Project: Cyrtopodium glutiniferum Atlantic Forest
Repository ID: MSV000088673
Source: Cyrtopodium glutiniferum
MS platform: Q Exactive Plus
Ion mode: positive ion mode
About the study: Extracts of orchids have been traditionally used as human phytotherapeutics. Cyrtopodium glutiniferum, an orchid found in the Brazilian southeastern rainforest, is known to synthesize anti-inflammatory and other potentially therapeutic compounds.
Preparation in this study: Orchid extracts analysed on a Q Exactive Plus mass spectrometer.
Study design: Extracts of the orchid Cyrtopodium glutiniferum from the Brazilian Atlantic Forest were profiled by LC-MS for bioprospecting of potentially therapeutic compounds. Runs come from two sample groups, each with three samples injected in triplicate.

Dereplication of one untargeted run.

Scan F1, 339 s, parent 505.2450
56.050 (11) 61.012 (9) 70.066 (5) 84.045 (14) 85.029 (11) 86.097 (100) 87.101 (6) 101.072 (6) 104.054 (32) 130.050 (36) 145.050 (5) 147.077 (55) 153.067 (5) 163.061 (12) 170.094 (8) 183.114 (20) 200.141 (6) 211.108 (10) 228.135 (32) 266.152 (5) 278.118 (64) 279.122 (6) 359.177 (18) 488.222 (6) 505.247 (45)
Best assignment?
Ion C20H37N6O7S+, likely [M+H]+ of C20H36N6O7S; structure open. Likely class: Polypeptides.
Candidates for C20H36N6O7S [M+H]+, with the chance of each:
  CSCCC(NC(=O)C(CC(N)=O)NC(=O)C(N)CC(C)C)C(=O)NC(CCC(N)=O)C(=O)O (in silico), p=16%
  other, p=84%
Peak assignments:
  505.247 C20H37N6O7S+ precursor
  359.177 C15H27N4O4S+
  278.118 C10H20N3O4S+
  266.152 C13H20N3O3+
  228.135 C10H18N3O3+
  211.108 C10H15N2O3+
  200.141 C9H18N3O2+
  183.114 C9H15N2O2+
  170.094 C7H12N3O2+
  163.061 C6H11O5+
  153.067 C7H9N2O2+
  147.077 C5H11N2O3+
  145.050 C6H9O4+
  130.050 C5H8NO3+
  104.054 C4H10NS+
  101.072 C4H9N2O+
  86.097 C5H12N+
  85.029 C4H5O2+
  84.045 C4H6NO+
  70.066 C4H8N+
  61.012 C2H5S+
  56.050 C3H6N+

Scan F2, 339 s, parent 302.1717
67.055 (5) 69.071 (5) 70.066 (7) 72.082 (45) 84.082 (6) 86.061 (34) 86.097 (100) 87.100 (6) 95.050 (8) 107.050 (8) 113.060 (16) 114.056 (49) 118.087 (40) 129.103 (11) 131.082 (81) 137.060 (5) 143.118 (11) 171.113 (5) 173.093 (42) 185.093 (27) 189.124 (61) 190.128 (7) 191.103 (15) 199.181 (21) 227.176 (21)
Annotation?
Ion C13H24N3O5+, likely [M+H]+ of C13H23N3O5; structure open.
Peak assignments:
  227.176 C12H23N2O2+ (loss of CHNO3)
  199.181 C11H23N2O+
  191.103 C7H15N2O4+
  189.124 C8H17N2O3+
  185.093 C8H13N2O3+
  173.093 C7H13N2O3+
  171.113 C8H15N2O2+
  143.118 C7H15N2O+
  137.060 C8H9O2+
  131.082 C5H11N2O2+
  129.103 C6H13N2O+
  118.087 C5H12NO2+
  114.056 C5H8NO2+
  113.060 C6H9O2+
  107.050 C7H7O+
  95.050 C6H7O+
  86.097 C5H12N+
  86.061 C4H8NO+
  84.082 C5H10N+
  72.082 C4H10N+
  70.066 C4H8N+
  69.071 C5H9+
  67.055 C5H7+

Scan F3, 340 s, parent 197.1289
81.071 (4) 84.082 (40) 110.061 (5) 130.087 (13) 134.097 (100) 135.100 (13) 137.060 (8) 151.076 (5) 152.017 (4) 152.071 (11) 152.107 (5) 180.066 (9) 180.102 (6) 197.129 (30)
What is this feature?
Composition C10H17N2O2+; not identified further. Likely class: Carboxylic acids and derivatives.
Peak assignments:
  197.129 C10H17N2O2+ precursor
  152.107 C9H14NO+ (loss of CH3NO)
  152.071 C8H10NO2+ (loss of C2H7N)
  151.076 C9H11O2+ (loss of CH6N2)
  137.060 C8H9O2+ (loss of C2H8N2)
  134.097 C9H12N+ (loss of CH5NO2)
  130.087 C6H12NO2+ (loss of C4H5N)
  110.061 C6H8NO+ (loss of C4H9NO)
  84.082 C5H10N+
  81.071 C6H9+

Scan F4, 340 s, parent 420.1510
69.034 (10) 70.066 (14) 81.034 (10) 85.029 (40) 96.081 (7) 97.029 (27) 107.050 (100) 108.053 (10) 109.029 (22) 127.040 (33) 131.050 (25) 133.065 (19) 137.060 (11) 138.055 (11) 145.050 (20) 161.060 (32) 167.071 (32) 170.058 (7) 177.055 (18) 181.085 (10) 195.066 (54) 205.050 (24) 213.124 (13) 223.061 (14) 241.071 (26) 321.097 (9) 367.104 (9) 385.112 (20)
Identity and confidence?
Ion C17H26NO11+, likely [M+NH4]+ of C17H22O11; structure open.
Peak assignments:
  367.104 C17H19O9+ (loss of 2 H2O + NH3)
  241.071 C11H13O6+
  223.061 C11H11O5+
  205.050 C11H9O4+
  195.066 C10H11O4+
  177.055 C10H9O3+
  167.071 C9H11O3+
  161.060 C10H9O2+
  145.050 C6H9O4+
  137.060 C8H9O2+
  133.065 C9H9O+
  131.050 C9H7O+
  127.040 C6H7O3+
  109.029 C6H5O2+
  107.050 C7H7O+
  97.029 C5H5O2+
  85.029 C4H5O2+
  81.034 C5H5O+
  69.034 C4H5O+

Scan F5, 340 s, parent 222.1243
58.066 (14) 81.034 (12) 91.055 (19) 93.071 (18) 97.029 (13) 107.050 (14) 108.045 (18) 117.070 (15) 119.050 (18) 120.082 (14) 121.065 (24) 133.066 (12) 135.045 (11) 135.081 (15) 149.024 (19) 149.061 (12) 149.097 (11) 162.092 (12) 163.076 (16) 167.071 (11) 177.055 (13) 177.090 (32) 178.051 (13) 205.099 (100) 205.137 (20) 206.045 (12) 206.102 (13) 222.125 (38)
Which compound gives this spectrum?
Tentative composition C11H16N3O2+.
Peak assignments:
  222.125 C11H16N3O2+ precursor
  205.099 C11H13N2O2+ (loss of NH3)
  177.090 C9H11N3O+•
  163.076 C10H11O2+ (loss of CH5N3)
  162.092 C10H12NO+ (loss of CH4N2O)
  149.097 C10H13O+ (loss of CH3N3O)
  149.061 C9H9O2+ (loss of C2H7N3)
  135.081 C9H11O+ (loss of C2H5N3O)
  135.045 C8H7O2+ (loss of C3H9N3)
  133.066 C9H9O+ (loss of C2H7N3O)
  121.065 C8H9O+
  120.082 C8H10N+
  119.050 C8H7O+
  117.070 C9H9+
  108.045 C6H6NO+
  107.050 C7H7O+
  97.029 C5H5O2+
  93.071 C7H9+
  91.055 C7H7+
  81.034 C5H5O+
  58.066 C3H8N+

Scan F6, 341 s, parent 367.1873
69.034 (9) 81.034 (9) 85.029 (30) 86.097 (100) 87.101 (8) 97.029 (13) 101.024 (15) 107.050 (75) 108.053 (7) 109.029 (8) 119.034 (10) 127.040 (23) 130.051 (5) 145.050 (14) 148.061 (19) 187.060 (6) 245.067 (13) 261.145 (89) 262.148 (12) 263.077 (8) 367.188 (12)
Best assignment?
Ion C18H27N2O6+, likely [M+H]+ of C18H26N2O6; structure open. Likely class: Carboxylic acids and derivatives.
Peak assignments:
  367.188 C18H27N2O6+ precursor
  261.145 C11H21N2O5+
  148.061 C5H10NO4+
  145.050 C6H9O4+
  130.051 C5H8NO3+
  127.040 C6H7O3+
  119.034 C4H7O4+
  109.029 C6H5O2+
  107.050 C7H7O+
  101.024 C4H5O3+
  97.029 C5H5O2+
  86.097 C5H12N+
  85.029 C4H5O2+
  81.034 C5H5O+
  69.034 C4H5O+

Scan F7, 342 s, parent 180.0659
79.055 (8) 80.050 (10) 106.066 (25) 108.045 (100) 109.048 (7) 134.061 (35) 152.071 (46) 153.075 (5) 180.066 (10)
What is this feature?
Composition C9H10NO3+; not identified further.
Peak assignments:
  180.066 C9H10NO3+ precursor
  152.071 C8H10NO2+ (loss of CO)
  134.061 C8H8NO+ (loss of CH2O2)
  108.045 C6H6NO+ (loss of C3H4O2)
  106.066 C7H8N+ (loss of C2H2O3)
  80.050 C5H6N+
  79.055 C6H7+

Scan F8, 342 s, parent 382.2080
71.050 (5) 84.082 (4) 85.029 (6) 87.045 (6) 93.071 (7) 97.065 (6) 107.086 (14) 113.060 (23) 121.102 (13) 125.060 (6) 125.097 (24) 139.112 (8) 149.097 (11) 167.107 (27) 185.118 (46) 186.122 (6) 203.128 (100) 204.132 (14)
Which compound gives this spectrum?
Ion C16H32NO9+, likely [M+NH4]+ of C16H28O9; structure open.
Peak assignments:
  203.128 C10H19O4+
  185.118 C10H17O3+
  167.107 C10H15O2+
  149.097 C10H13O+
  139.112 C9H15O+
  125.097 C8H13O+
  125.060 C7H9O2+
  121.102 C9H13+
  113.060 C6H9O2+
  107.086 C8H11+
  97.065 C6H9O+
  93.071 C7H9+
  87.045 C4H7O2+
  85.029 C4H5O2+
  71.050 C4H7O+

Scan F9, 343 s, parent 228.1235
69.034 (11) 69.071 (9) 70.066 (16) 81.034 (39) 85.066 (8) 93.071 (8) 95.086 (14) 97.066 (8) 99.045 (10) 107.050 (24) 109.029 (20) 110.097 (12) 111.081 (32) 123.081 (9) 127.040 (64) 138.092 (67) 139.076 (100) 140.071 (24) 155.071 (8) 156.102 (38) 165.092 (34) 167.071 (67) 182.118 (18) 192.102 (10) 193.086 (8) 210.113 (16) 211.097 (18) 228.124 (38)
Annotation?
Composition C11H18NO4+; not identified further.
Peak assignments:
  228.124 C11H18NO4+ precursor
  211.097 C11H15O4+ (loss of NH3)
  210.113 C11H16NO3+ (loss of H2O)
  193.086 C11H13O3+ (loss of H2O + NH3)
  192.102 C11H14NO2+ (loss of 2 H2O)
  182.118 C10H16NO2+ (loss of CH2O2)
  167.071 C9H11O3+ (loss of C2H7NO)
  165.092 C10H13O2+ (loss of CH5NO2)
  156.102 C8H14NO2+ (loss of C3H4O2)
  155.071 C8H11O3+ (loss of C3H7NO)
  140.071 C7H10NO2+ (loss of C4H8O2)
  139.076 C8H11O2+ (loss of C3H7NO2)
  138.092 C8H12NO+ (loss of C3H6O3)
  127.040 C6H7O3+
  123.081 C8H11O+
  111.081 C7H11O+
  110.097 C7H12N+
  109.029 C6H5O2+
  107.050 C7H7O+
  99.045 C5H7O2+
  97.066 C6H9O+
  95.086 C7H11+
  93.071 C7H9+
  85.066 C5H9O+
  81.034 C5H5O+
  70.066 C4H8N+
  69.071 C5H9+
  69.034 C4H5O+

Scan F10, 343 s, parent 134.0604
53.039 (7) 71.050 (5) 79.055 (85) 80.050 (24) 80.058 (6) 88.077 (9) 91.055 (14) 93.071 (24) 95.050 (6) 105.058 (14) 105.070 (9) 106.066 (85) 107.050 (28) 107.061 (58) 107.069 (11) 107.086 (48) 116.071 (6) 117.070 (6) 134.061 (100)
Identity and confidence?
Composition C8H8NO+; not identified further.
Candidates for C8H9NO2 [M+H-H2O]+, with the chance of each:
  Acetaminophen, CC(=O)Nc1ccc(O)cc1, p=7%
  1,2,3,6-Tetrahydrophthalimide, O=C1NC(=O)C2CC=CCC12, p=7%
  3-Methoxybenzamide, COc1cccc(C(N)=O)c1, p=7%
  4-Methoxybenzamide, COc1ccc(C(N)=O)cc1, p=5%
  other, p=74%
Peak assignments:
  134.061 C8H8NO+ precursor
  107.050 C7H7O+ (loss of HCN)
  106.066 C7H8N+ (loss of CO)
  105.058 C7H7N+•
  95.050 C6H7O+ (loss of C2HN)
  91.055 C7H7+ (loss of HNCO)
  80.050 C5H6N+ (loss of C3H2O)
  79.055 C6H7+ (loss of C2HNO)
  53.039 C4H5+ (loss of C4H3NO)

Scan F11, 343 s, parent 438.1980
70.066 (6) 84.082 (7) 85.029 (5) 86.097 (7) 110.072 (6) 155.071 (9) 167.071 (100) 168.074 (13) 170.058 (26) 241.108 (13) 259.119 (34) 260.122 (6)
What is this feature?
Ion C18H32NO11+, likely [M+NH4]+ of C18H28O11; structure open.
Candidates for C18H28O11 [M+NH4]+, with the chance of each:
  COc1cc(CO)cc(OC)c1OC(CO)COC1OC(CO)C(O)C(O)C1O (in silico), p=12%
  other, p=88%
Peak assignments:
  259.119 C12H19O6+
  241.108 C12H17O5+
  170.058 C8H10O4+•
  167.071 C9H11O3+
  155.071 C8H11O3+
  85.029 C4H5O2+

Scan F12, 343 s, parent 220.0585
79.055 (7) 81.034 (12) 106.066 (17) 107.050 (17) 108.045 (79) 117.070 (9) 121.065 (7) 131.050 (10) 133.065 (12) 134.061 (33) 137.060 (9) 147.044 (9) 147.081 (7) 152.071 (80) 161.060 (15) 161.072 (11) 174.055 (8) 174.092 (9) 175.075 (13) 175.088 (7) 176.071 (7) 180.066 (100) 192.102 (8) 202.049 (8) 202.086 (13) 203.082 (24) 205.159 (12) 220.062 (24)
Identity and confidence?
Composition C9H11NNaO4+; not identified further. This ion alone may not settle the call.
Peak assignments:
  202.049 C9H9NNaO3+ (loss of H2O)
  180.066 C9H10NO3+ (loss of HNaO)
  152.071 C8H10NO2+ (loss of CHNaO2)
  147.044 C9H7O2+ (loss of H4NNaO2)
  137.060 C8H9O2+ (loss of CH2NNaO2)
  134.061 C8H8NO+ (loss of CH3NaO3)
  133.065 C9H9O+ (loss of H2NNaO3)
  131.050 C9H7O+ (loss of H4NNaO3)
  121.065 C8H9O+ (loss of CH2NNaO3)
  117.070 C9H9+
  108.045 C6H6NO+
  107.050 C7H7O+
  106.066 C7H8N+
  81.034 C5H5O+
  79.055 C6H7+
